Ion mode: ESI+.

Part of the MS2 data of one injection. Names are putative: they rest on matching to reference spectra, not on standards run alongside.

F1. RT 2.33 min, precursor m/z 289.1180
	(70.065,257) "C4H8N+"
	(71.049,46) "C4H7O+"
	(72.081,93) "C4H10N+"
	(81.034,62) "C5H5O+"
	(84.081,83) "C5H10N+"
	(86.096,413) "C5H12N+"
	(98.096,201) "C6H12N+"
	(102.055,50) "C4H8NO2+"
	(110.060,72) "C6H8NO+"
	(116.071,77) "C5H10NO2+"
	(120.081,70) "C8H10N+"
	(130.065,52) "C9H8N+"
	(144.081,68) "C10H10N+"
	(158.081,107) "C7H12NO3+"
	(165.054,46) "C9H9O3+"
	(169.086,45) "C9H13O3+"
	(170.096,406) "C12H12N+"
	(171.100,73)
	(176.092,228)
	(179.034,68) "C9H7O4+"
	(180.081,145) "C13H10N+"
	(182.097,74) "C13H12N+"
	(188.071,56) "C11H10NO2+"
	(192.102,47) "C11H14NO2+ (C4H3NO2 lost)"
	(198.092,43) "C13H12NO+ (C2H5NO3 lost)"
	(210.092,132) "C14H12NO+ (CH5NO3 lost)"
	(216.102,1000) "C13H14NO2+ (C2H3NO2 lost)"
	(217.106,174)
	(226.086,88) "C14H12NO2+ (CH5NO2 lost)"
	(227.085,78)
	(244.097,51) "C14H14NO3+ (CH3NO lost)"
	(270.113,65)
	(271.108,50) "C15H15N2O3+ (H2O lost)"
	(272.091,557) "C15H14NO4+ (NH3 lost)"
	(273.095,71)
	(289.116,286) "C15H17N2O4+ (precursor)"
What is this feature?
The ion is C15H17N2O4+. Confidence 0.98.

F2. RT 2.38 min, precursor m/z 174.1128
	(69.070,20)
	(86.096,1000) "C5H12N+ (C3H4O3 lost)"
	(87.100,58)
	(95.085,21)
	(97.065,26)
	(100.112,31)
	(106.992,20)
	(125.003,34)
	(126.092,12)
	(128.107,245) "C7H14NO+ (CH2O2 lost)"
	(128.144,15)
	(129.110,22)
	(130.065,26)
	(132.102,261) "C6H14NO2+ (C2H2O lost)"
	(133.106,19)
	(138.092,10)
	(139.076,16)
	(146.060,20)
	(156.102,252) "C8H14NO2+ (H2O lost)"
	(157.105,21)
	(174.113,23) "C8H16NO3+ (precursor)"
What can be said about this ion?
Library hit: N-acetyl-l-leucine; C8H15NO3; [M+H]+; CC(=O)NC(CC(C)C)C(=O)O. No standard was run, so an isomer is possible.

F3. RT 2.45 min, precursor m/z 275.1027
	(74.024,68) "C2H4NO2+"
	(81.034,20)
	(86.097,24)
	(118.065,61) "C8H8N+"
	(120.081,16)
	(123.044,17)
	(130.065,141) "C9H8N+"
	(135.055,20)
	(135.081,33)
	(156.081,83) "C11H10N+"
	(159.092,1000) "C10H11N2+"
	(160.095,107)
	(163.075,30)
	(168.081,54) "C12H10N+"
	(181.086,33)
	(184.076,388) "C12H10NO+ (C2H5NO3 lost)"
	(185.079,64)
	(185.108,24)
	(188.071,84) "C11H10NO2+ (C3H5NO2 lost)"
	(198.055,19)
	(199.097,25)
	(202.087,986) "C12H12NO2+ (C2H3NO2 lost)"
	(203.090,144)
	(212.071,30)
	(214.087,18)
	(215.082,378) "C12H11N2O2+ (C2H4O2 lost)"
	(216.087,45)
	(229.097,107) "C13H13N2O2+ (CH2O2 lost)"
	(231.112,31)
	(240.065,76) "C14H10NO3+ (H2O + NH3 lost)"
	(257.092,517) "C14H13N2O3+ (H2O lost)"
	(258.076,92) "C14H12NO4+ (NH3 lost)"
	(258.095,85)
	(258.112,19)
	(259.098,37)
	(275.102,473) "C14H15N2O4+ (precursor)"
Identity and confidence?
Level 4: C14H14N2O4 | [M+H]+.

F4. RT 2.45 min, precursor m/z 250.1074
	(70.065,74)
	(72.081,98)
	(86.097,202)
	(107.049,97) "C7H7O+"
	(116.071,172)
	(120.081,88)
	(130.123,70)
	(131.086,72) "C10H11+"
	(145.065,264) "C10H9O+"
	(148.112,79)
	(159.080,73) "C11H11O+ (C2H5NO3 lost)"
	(163.086,78)
	(169.065,294) "C12H9O+ (CH7NO3 lost)"
	(187.076,850) "C12H11O2+ (CH5NO2 lost)"
	(188.071,72) "C11H10NO2+ (C2H6O2 lost)"
	(188.079,103)
	(191.071,74) "C11H11O3+ (C2H5NO lost)"
	(192.102,148) "C11H14NO2+ (C2H2O2 lost)"
	(204.102,243) "C12H14NO2+ (CH2O2 lost)"
	(205.087,94) "C12H13O3+ (CH3NO lost)"
	(205.097,153)
	(205.106,70)
	(206.081,201) "C11H12NO3+ (C2H4O lost)"
	(206.118,69) "C12H16NO2+ (CO2 lost)"
	(207.077,155)
	(215.070,1000) "C13H11O3+ (H2O + NH3 lost)"
	(216.074,181)
	(232.097,331) "C13H14NO3+ (H2O lost)"
	(232.107,73)
	(233.080,146) "C13H13O4+ (NH3 lost)"
	(233.092,274)
	(233.115,138)
	(234.076,547) "C12H12NO4+ (CH4 lost)"
	(234.112,93)
	(237.087,74)
	(250.108,412) "C13H16NO4+ (precursor)"
What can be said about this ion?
The ion is C13H16NO4+. Confidence 0.99.

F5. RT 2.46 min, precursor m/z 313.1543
	(70.065,64) "C4H8N+"
	(72.081,29) "C4H10N+"
	(81.034,22) "C5H5O+"
	(84.044,16) "C4H6NO+"
	(84.081,44) "C5H10N+"
	(86.096,58) "C5H12N+"
	(95.049,18) "C6H7O+"
	(98.096,49) "C6H12N+"
	(111.044,16) "C6H7O2+"
	(116.071,33) "C5H10NO2+"
	(120.081,96) "C8H10N+"
	(121.089,116) "C8H11N+•"
	(126.091,14) "C7H12NO+"
	(148.076,36) "C9H10NO+"
	(149.059,16) "C9H9O2+"
	(152.070,15) "C8H10NO2+"
	(154.122,49) "C9H16NO+"
	(156.102,21) "C8H14NO2+"
	(165.054,18) "C9H9O3+"
	(165.102,16) "C9H13N2O+"
	(166.086,305) "C9H12NO2+"
	(167.090,22)
	(197.129,20) "C10H17N2O2+"
	(197.165,22)
	(219.066,17)
	(223.099,33) "C15H13NO+•"
	(224.107,56) "C15H14NO+ (C3H7NO2 lost)"
	(233.081,21)
	(261.075,22)
	(267.149,133) "C17H19N2O+ (CH2O2 lost)"
	(268.152,20)
	(269.164,25) "C17H21N2O+ (CO2 lost)"
	(279.085,21)
	(296.127,15)
	(297.122,16) "C17H17N2O3+ (CH4 lost)"
	(313.154,1000) "C18H21N2O3+ (precursor)"
Which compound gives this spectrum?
Ion C18H21N2O3+, likely [M+H]+ of C18H20N2O3; structure open. Confidence 0.95.
Structure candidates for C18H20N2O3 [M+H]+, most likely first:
- Phe-Phe, NC(Cc1ccccc1)C(=O)NC(Cc1ccccc1)C(=O)O 0.15
- none of these 0.85

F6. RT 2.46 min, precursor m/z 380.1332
	(55.055,61) "C4H7+"
	(70.065,282)
	(72.081,706)
	(81.034,155) "C5H5O+"
	(84.044,76)
	(84.081,307)
	(86.097,215)
	(110.071,76)
	(116.071,106)
	(120.081,281)
	(123.044,340) "C7H7O2+"
	(130.087,80)
	(136.076,86)
	(136.087,105)
	(137.060,132) "C8H9O2+"
	(139.039,108) "C7H7O3+"
	(143.118,116)
	(152.071,80) "C8H10NO2+"
	(163.039,1000) "C9H7O3+"
	(164.082,84)
	(165.055,639) "C9H9O3+"
	(166.058,92)
	(166.086,171) "C9H12NO2+"
	(169.097,117)
	(171.113,75)
	(181.050,120) "C9H9O4+"
	(189.055,138) "C11H9O3+"
	(215.102,89)
	(223.060,75) "C11H11O5+"
	(263.103,118)
	(268.127,71)
	(309.076,89) "C18H13O5+ (H9NO3 lost)"
	(327.086,327) "C18H15O6+ (2 H2O + NH3 lost)"
	(328.090,81)
	(345.097,104) "C18H17O7+ (H2O + NH3 lost)"
	(349.139,73)
What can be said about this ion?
The ion is C18H22NO8+. Confidence 0.94.

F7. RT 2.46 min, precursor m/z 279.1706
	(69.070,47) "C5H9+"
	(70.065,82) "C4H8N+"
	(72.081,23)
	(80.050,24)
	(81.034,17)
	(84.081,18)
	(86.097,1000) "C5H12N+"
	(87.100,58)
	(92.049,16)
	(108.044,55) "C6H6NO+"
	(110.060,14)
	(116.071,105) "C5H10NO2+"
	(120.081,116) "C8H10N+"
	(123.044,33)
	(124.087,132)
	(138.092,16)
	(139.039,14)
	(149.024,22)
	(156.011,105)
	(161.060,13)
	(166.086,66) "C9H12NO2+"
	(181.050,17)
	(203.071,18)
	(204.044,225)
	(205.048,14)
	(213.114,13)
	(215.071,14)
	(217.086,20)
	(221.132,23)
	(231.065,21)
	(233.081,16)
	(234.112,27)
	(235.097,13)
	(262.107,48)
	(263.143,16)
	(279.170,90) "C15H23N2O3+ (precursor)"
What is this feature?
Ion C15H23N2O3+, likely [M+H]+ of C15H22N2O3; structure open. Confidence 0.95.
Structure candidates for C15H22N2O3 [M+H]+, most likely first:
- H-Ile-Phe, CCC(C)C(N)C(=O)NC(Cc1ccccc1)C(=O)O 0.16
- H-Leu-Phe-OH, CC(C)CC(N)C(=O)NC(Cc1ccccc1)C(=O)O 0.12
- none of these 0.72

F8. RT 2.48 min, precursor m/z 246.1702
	(60.045,73)
	(67.055,63) "C5H7+"
	(69.070,43) "C5H9+"
	(72.045,117)
	(72.081,46)
	(81.070,48) "C6H9+"
	(85.065,73) "C5H9O+"
	(86.060,165)
	(86.096,412)
	(90.055,47)
	(91.054,45) "C7H7+"
	(101.060,62) "C5H9O2+"
	(102.055,59)
	(104.070,43)
	(107.085,53) "C8H11+"
	(116.035,46)
	(118.086,1000)
	(124.076,50)
	(124.087,198)
	(129.055,50) "C6H9O3+"
	(131.086,70) "C10H11+"
	(133.101,536) "C10H13+"
	(137.060,50)
	(147.117,96) "C11H15+ (CH9NO4 lost)"
	(151.112,190) "C10H15O+ (C2H9NO3 lost)"
	(155.070,48)
	(160.133,258) "C8H18NO2+ (C4H6O2 lost)"
	(173.129,222)
	(175.112,85) "C12H15O+ (H9NO3 lost)"
	(184.097,70) "C9H14NO3+ (C3H10O lost)"
	(193.123,186) "C12H17O2+ (2 H2O + NH3 lost)"
	(202.087,43)
	(202.108,134) "C9H16NO4+ (C3H8 lost)"
	(211.133,155) "C12H19O3+ (H2O + NH3 lost)"
	(224.928,77)
	(230.139,88) "C11H20NO4+ (CH4 lost)"
Best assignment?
The ion is C12H24NO4+. Confidence 0.99.
